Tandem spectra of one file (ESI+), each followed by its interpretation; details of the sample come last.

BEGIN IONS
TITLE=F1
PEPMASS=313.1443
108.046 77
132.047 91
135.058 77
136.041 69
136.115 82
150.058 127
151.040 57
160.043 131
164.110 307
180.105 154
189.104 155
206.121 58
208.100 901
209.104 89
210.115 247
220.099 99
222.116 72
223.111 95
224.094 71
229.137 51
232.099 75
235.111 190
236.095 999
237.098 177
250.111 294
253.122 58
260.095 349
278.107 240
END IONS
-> Not annotated. It comes off at 4.4 min.

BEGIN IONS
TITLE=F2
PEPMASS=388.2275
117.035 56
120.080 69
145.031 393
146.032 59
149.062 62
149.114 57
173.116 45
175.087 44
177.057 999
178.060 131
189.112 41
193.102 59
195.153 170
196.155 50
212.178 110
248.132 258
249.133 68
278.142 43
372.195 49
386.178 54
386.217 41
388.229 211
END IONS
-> No annotation. It comes off at 4.5 min.

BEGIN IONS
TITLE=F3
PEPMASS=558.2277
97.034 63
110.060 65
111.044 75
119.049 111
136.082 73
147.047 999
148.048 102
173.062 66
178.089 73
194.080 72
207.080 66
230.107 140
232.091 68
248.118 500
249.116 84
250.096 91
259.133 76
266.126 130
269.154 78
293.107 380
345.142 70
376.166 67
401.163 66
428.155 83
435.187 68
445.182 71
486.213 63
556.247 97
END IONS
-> Unknown. It comes off at 4.5 min.

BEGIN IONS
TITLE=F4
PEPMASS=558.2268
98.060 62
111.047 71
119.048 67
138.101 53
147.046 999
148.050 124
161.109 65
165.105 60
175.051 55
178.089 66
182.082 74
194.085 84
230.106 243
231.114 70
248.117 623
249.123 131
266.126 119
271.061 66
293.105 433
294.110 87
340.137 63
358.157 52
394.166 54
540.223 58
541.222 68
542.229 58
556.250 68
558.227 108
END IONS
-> No confident match or formula. It comes off at 4.6 min.

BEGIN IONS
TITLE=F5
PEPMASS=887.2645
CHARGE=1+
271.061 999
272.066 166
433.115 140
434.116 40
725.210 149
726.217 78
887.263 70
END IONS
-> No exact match. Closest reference: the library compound, COc1cc(-c2[o+]c3cccc(OC4OC(CO)C(O)C(O)C4O)c3cc2OC2OC(COC3OC(C)C(OC(=O)C=Cc4ccc(O)cc4)C(O)C3O)C(O)C(O)C2O)cc(O)c1O ([M]+ 917.2710), shifted by -30.0106 (-CH2O). That gives C42H47O21+. It comes off at 4.9 min.
Assigned peaks: 271.061 C15H11O5+ | 725.210 C36H37O16+ | 887.263 C42H47O21+ (precursor)

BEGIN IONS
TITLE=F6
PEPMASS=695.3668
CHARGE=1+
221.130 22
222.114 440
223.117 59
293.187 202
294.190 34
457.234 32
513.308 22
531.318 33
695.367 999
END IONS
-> Likely formula C37H50N4O9 ([M+H]+, ion C37H51N4O9+). Likely class: Phenols. It comes off at 4.9 min.
Assigned peaks: 221.130 C12H17N2O2+ | 222.114 C12H16NO3+ | 293.187 C16H25N2O3+ | 695.367 C37H51N4O9+ (precursor)
Candidates for C37H50N4O9 [M+H]+, with the chance of each: NCCCN(CCCCN(CCCNC(=O)CCc1ccc(O)c(O)c1)C(=O)CCc1ccc(O)c(O)c1)C(=O)CCc1ccc(O)c(O)c1 (19%) | O=C(CCc1ccc(O)c(O)c1)NCCCNCCCCN(CCCNC(=O)CCc1ccc(O)c(O)c1)C(=O)CCc1ccc(O)c(O)c1 (in silico) (19%) | not listed (62%)

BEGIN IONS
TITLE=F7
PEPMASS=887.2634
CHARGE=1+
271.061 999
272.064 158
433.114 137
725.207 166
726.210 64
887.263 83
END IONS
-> Likely formula C42H47O21 ([M]+, ion C42H47O21+). It comes off at 4.9 min.
Assigned peaks: 271.061 C15H11O5+ | 433.114 C21H21O10+ | 725.207 C36H37O16+ | 887.263 C42H47O21+ (precursor)
Candidates for C42H47O21 [M]+, with the chance of each: Pelargonidin 3-(4'''-p-coumarylrutinoside)-5-glucoside, CC1OC(OCC2OC(Oc3cc4c(OC5OC(CO)C(O)C(O)C5O)cc(O)cc4[o+]c3-c3ccc(O)cc3)C(O)C(O)C2O)C(O)C(O)C1OC(=O)C=Cc1ccc(O)cc1 (46%) | not listed (54%)

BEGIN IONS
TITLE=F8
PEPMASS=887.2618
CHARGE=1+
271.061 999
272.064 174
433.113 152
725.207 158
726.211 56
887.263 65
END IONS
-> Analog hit: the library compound | COc1cc(-c2[o+]c3cccc(OC4OC(CO)C(O)C(O)C4O)c3cc2OC2OC(COC3OC(C)C(OC(=O)C=Cc4ccc(O)cc4)C(O)C3O)C(O)C(O)C2O)cc(O)c1O | [M]+ | delta -30.0106 | -CH2O. Ion formula C42H47O21+. It comes off at 5.0 min.
Assigned peaks: 271.061 C15H11O5+ | 433.113 C21H21O10+ | 725.207 C36H37O16+ | 887.263 C42H47O21+ (precursor)

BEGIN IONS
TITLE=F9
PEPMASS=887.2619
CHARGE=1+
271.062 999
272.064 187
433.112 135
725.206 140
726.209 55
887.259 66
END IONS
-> Likely formula C42H47O21 ([M]+, ion C42H47O21+). It comes off at 5.1 min.
Assigned peaks: 271.062 C15H11O5+ | 433.112 C21H21O10+ | 725.206 C36H37O16+ | 887.259 C42H47O21+ (precursor)
Candidates for C42H47O21 [M]+, with the chance of each: Pelargonidin 3-(4'''-p-coumarylrutinoside)-5-glucoside, CC1OC(OCC2OC(Oc3cc4c(OC5OC(CO)C(O)C(O)C5O)cc(O)cc4[o+]c3-c3ccc(O)cc3)C(O)C(O)C2O)C(O)C(O)C1OC(=O)C=Cc1ccc(O)cc1 (46%) | not listed (54%)

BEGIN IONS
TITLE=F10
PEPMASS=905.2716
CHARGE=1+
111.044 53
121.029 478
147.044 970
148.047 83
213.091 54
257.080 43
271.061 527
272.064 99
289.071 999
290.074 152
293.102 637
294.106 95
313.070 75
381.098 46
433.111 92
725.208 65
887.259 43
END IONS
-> Likely formula C42H48O22 ([M+H]+, ion C42H49O22+). It comes off at 5.1 min.
Assigned peaks: 111.044 C6H7O2+ | 121.029 C7H5O2+ | 147.044 C9H7O2+ | 213.091 C14H13O2+ | 257.080 C15H13O4+ | 271.061 C15H11O5+ | 289.071 C15H13O6+ | 293.102 C15H17O6+ | 313.070 C17H13O6+ | 381.098 C21H17O7+ | 433.111 C21H21O10+ | 725.208 C36H37O16+ | 887.259 C42H47O21+ loss of H2O
Candidates for C42H48O22 [M+H]+, with the chance of each: CC1OC(OCC2OC(OC3=C(c4ccc(O)c(O)c4)OC4=CC(O)C=C(OC5OC(CO)C(O)C(O)C5O)C4=C3)C(O)C(O)C2O)C(O)C(O)C1OC(=O)C=Cc1ccc(O)cc1 (in silico) (13%) | not listed (87%)

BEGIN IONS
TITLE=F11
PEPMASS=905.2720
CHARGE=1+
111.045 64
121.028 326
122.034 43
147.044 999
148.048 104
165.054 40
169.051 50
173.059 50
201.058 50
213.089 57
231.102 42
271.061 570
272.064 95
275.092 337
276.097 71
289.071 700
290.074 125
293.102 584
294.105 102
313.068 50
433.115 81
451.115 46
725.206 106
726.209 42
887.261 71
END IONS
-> Likely formula C42H48O22 ([M+H]+, ion C42H49O22+). It comes off at 5.2 min.
Assigned peaks: 121.028 C7H5O2+ | 147.044 C9H7O2+ | 165.054 C9H9O3+ | 173.059 C11H9O2+ | 213.089 C14H13O2+ | 231.102 C14H15O3+ | 271.061 C15H11O5+ | 275.092 C15H15O5+ | 289.071 C15H13O6+ | 293.102 C15H17O6+ | 433.115 C21H21O10+ | 451.115 C28H19O6+ | 725.206 C36H37O16+ | 887.261 C42H47O21+ loss of H2O
Candidates for C42H48O22 [M+H]+, with the chance of each: CC1OC(OCC2OC(OC3=C(c4ccc(O)c(O)c4)OC4=CC(O)C=C(OC5OC(CO)C(O)C(O)C5O)C4=C3)C(O)C(O)C2O)C(O)C(O)C1OC(=O)C=Cc1ccc(O)cc1 (in silico) (13%) | not listed (87%)

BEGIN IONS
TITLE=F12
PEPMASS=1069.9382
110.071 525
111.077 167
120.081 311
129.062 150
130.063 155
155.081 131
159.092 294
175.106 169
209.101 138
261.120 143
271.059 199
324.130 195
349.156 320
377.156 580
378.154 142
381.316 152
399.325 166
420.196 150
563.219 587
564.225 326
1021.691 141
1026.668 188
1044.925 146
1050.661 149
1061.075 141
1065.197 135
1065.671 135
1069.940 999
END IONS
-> Not annotated. It comes off at 5.5 min.

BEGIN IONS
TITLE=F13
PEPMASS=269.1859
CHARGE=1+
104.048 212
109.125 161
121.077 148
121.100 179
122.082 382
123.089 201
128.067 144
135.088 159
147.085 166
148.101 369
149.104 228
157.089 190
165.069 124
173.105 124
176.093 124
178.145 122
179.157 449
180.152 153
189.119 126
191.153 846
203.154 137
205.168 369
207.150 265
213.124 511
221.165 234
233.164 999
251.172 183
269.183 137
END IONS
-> Likely formula C14H24N2O3 ([M+H]+, ion C14H25N2O3+). It comes off at 5.6 min.
Assigned peaks: 104.048 C7H6N+ | 121.077 C7H9N2+ | 121.100 C9H13+ | 122.082 C4H12NO3+ | 157.089 C11H11N+• | 178.145 C11H18N2+• | 191.153 C12H19N2+ loss of C2H6O3 | 203.154 C13H19N2+ loss of CH6O3 | 207.150 C12H19N2O+ loss of C2H6O2 | 213.124 C10H17N2O3+ loss of C4H8 | 221.165 C13H21N2O+ loss of CH4O2 | 233.164 C14H21N2O+ loss of 2 H2O | 269.183 C14H25N2O3+ (precursor)

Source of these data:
Source: Solanum tuberosum
Instrument: maXis Impact
Study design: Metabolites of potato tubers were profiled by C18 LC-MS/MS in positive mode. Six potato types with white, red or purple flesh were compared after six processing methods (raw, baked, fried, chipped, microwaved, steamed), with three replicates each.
Sample: method: C18 reversed-phase, positive polarity, maXis Impact; strain: Mountain Rose; treatment: Chips; flesh color: Red; material: potato tuber
Data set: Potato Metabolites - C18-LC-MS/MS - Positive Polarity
